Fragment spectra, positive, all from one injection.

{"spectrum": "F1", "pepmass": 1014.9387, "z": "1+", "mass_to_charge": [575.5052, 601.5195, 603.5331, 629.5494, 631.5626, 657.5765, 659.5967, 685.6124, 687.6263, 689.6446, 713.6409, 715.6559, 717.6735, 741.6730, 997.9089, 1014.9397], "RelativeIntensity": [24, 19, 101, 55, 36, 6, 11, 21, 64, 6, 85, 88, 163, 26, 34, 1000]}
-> Ion formula C65H124NO6+; adduct and structure open. Class: Glycerolipids. It comes off at 699 s.
Annotated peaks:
  m/z 575.5052 C37H67O4+
  m/z 601.5195 C39H69O4+
  m/z 603.5331 C39H71O4+
  m/z 629.5494 C41H73O4+
  m/z 659.5967 C43H79O4+
  m/z 685.6124 C45H81O4+
  m/z 687.6263 C45H83O4+
  m/z 717.6735 C47H89O4+
  m/z 741.6730 C49H89O4+
  m/z 1014.9397 C65H124NO6+ precursor

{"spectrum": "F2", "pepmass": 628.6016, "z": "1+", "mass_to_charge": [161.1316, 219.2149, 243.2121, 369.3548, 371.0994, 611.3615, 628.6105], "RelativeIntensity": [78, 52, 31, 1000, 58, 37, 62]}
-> Level 3: CE 15:0 | C42H74O2 | [M+NH4]+. Branching and the place of the chain on the backbone are not determined. It comes off at 656 s.

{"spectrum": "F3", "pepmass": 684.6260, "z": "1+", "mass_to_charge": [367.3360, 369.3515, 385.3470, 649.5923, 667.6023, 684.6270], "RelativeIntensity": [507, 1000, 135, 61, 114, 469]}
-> Ion formula probably C45H82NO3+. It comes off at 607 s.
Annotated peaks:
  m/z 367.3360 C27H43+
  m/z 369.3515 C27H45+
  m/z 385.3470 C27H45O+
  m/z 649.5923 C45H77O2+ (loss of H2O + NH3)
  m/z 667.6023 C45H79O3+ (loss of NH3)
  m/z 684.6270 C45H82NO3+ precursor
Structure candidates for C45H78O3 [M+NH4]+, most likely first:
  CCCCCCCCC=CCCCCCCCC(=O)OC1CC(O)CC2=CCC3C4CCC(C(C)CCCC(C)C)C4(C)CCC3C21C (0.17)
  CCCCCCCCC=CCCCCCCCC(=O)OC1CCC2(C)C(=CC(O)C3C2CCC2(C)C(C(C)CCCC(C)C)CCC32)C1 (0.12)
  CCCCCCCCC=CCCCCCCCC(=O)OC1C=C2CC(O)CCC2(C)C2CCC3(C)C(C(C)CCCC(C)C)CCC3C12 (0.10)
  not listed (0.61)

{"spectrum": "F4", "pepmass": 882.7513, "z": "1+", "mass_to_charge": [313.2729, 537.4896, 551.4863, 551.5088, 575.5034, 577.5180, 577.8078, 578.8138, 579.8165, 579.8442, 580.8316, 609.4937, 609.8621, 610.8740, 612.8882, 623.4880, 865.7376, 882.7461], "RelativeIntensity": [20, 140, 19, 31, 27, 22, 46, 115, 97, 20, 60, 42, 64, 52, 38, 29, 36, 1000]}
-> The ion is best explained as C56H100NO6+. It comes off at 611 s.
Annotated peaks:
  m/z 313.2729 C19H37O3+
  m/z 537.4896 C34H65O4+
  m/z 551.4863 C38H63O2+
  m/z 551.5088 C38H65NO+•
  m/z 575.5034 C37H67O4+
  m/z 577.5180 C37H69O4+
  m/z 882.7461 C56H100NO6+ precursor

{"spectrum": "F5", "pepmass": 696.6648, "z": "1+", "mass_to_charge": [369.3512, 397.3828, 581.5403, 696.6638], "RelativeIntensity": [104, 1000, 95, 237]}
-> [M+NH4]+ of C47H82O2: SE 29:1/18:1, CCCCCCCCC=CCCCCCCCC(=O)OC1CCC2(C)C(=CCC3C2CCC2(C)C(C(C)CCC(CC)C(C)C)CCC32)C1, or an isomer much like it. Class: Steroids and steroid derivatives. It comes off at 678 s.
Annotated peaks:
  m/z 369.3512 C27H45+
  m/z 397.3828 C29H49+
  m/z 696.6638 C47H86NO2+ precursor
Structure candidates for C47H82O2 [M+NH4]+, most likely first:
  SE 29:1/18:1, CCCCCCCCC=CCCCCCCCC(=O)OC1CCC2(C)C(=CCC3C2CCC2(C)C(C(C)CCC(CC)C(C)C)CCC32)C1 (0.28)
  not listed (0.72)

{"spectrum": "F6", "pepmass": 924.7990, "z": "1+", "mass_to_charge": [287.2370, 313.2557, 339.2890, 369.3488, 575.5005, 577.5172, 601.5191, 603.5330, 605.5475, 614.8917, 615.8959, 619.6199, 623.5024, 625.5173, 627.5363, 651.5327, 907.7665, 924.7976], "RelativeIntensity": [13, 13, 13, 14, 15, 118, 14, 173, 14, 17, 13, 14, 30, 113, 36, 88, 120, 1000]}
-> Ion formula C59H106NO6+; adduct and structure open. It comes off at 627 s.
Annotated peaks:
  m/z 287.2370 C20H31O+
  m/z 339.2890 C21H39O3+
  m/z 577.5172 C37H69O4+
  m/z 601.5191 C39H69O4+
  m/z 603.5330 C39H71O4+
  m/z 619.6199 C45H79+
  m/z 623.5024 C41H67O4+
  m/z 625.5173 C41H69O4+
  m/z 627.5363 C41H71O4+
  m/z 651.5327 C43H71O4+
  m/z 924.7976 C59H106NO6+ precursor

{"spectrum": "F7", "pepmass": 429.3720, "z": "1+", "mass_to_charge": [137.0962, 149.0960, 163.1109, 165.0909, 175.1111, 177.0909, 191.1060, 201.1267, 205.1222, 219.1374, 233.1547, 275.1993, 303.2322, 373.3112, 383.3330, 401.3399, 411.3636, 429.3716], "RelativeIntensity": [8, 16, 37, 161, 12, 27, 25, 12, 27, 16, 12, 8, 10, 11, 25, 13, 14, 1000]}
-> Ion formula C29H49O2+; adduct and structure open. It comes off at 723 s.
Annotated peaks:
  m/z 137.0962 C9H13O+
  m/z 149.0960 C10H13O+
  m/z 165.0909 C10H13O2+
  m/z 175.1111 C12H15O+
  m/z 177.0909 C11H13O2+
  m/z 191.1060 C12H15O2+
  m/z 201.1267 C14H17O+
  m/z 205.1222 C13H17O2+
  m/z 219.1374 C14H19O2+
  m/z 233.1547 C15H21O2+
  m/z 303.2322 C20H31O2+
  m/z 373.3112 C25H41O2+ (loss of C4H8)
  m/z 383.3330 C27H43O+ (loss of C2H6O)
  m/z 401.3399 C27H45O2+ (loss of C2H4)
  m/z 411.3636 C29H47O+ (loss of H2O)
  m/z 429.3716 C29H49O2+ precursor

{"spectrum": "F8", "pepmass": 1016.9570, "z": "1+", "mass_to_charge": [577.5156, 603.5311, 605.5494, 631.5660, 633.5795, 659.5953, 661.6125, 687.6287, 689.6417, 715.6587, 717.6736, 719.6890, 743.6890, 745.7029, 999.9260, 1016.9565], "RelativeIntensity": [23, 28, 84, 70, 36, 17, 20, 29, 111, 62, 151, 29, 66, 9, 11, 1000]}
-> triacylglycerol; TG 62:2; C65H122O6; [M+NH4]+. It comes off at 715 s.
Annotated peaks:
  m/z 605.5494 C39H73O4+
  m/z 631.5660 C41H75O4+
  m/z 633.5795 C41H77O4+
  m/z 659.5953 C43H79O4+
  m/z 661.6125 C43H81O4+
  m/z 687.6287 C45H83O4+
  m/z 689.6417 C45H85O4+
  m/z 715.6587 C47H87O4+
  m/z 717.6736 C47H89O4+
  m/z 719.6890 C47H91O4+
  m/z 743.6890 C49H91O4+
  m/z 1016.9565 C65H126NO6+ precursor

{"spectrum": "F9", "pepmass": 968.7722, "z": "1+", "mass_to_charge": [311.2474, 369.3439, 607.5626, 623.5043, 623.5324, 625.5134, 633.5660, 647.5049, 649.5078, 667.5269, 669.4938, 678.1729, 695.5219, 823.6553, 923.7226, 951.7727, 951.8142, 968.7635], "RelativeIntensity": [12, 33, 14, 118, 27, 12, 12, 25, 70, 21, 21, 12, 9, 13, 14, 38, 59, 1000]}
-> Level 4: C63H102NO6+. It comes off at 599 s.
Annotated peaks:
  m/z 623.5043 C41H67O4+
  m/z 647.5049 C43H67O4+
  m/z 649.5078 C42H67NO4+•
  m/z 667.5269 C43H71O5+
  m/z 669.4938 C41H67NO6+•
  m/z 695.5219 C44H71O6+
  m/z 951.7727 C63H101NO5+•
  m/z 968.7635 C63H102NO6+ precursor

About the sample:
Organism: Rattus norvegicus
Time: 52 weeks of diet
Feeding state: Fast
Genotype: high capacity runner
Method: reversed phase LC-QTOF
Treatment: caloric restriction 40%
Material: plasma
Data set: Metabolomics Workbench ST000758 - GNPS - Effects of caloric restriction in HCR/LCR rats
Keywords: Metabolomics Workbench, ST000758, MS analysis
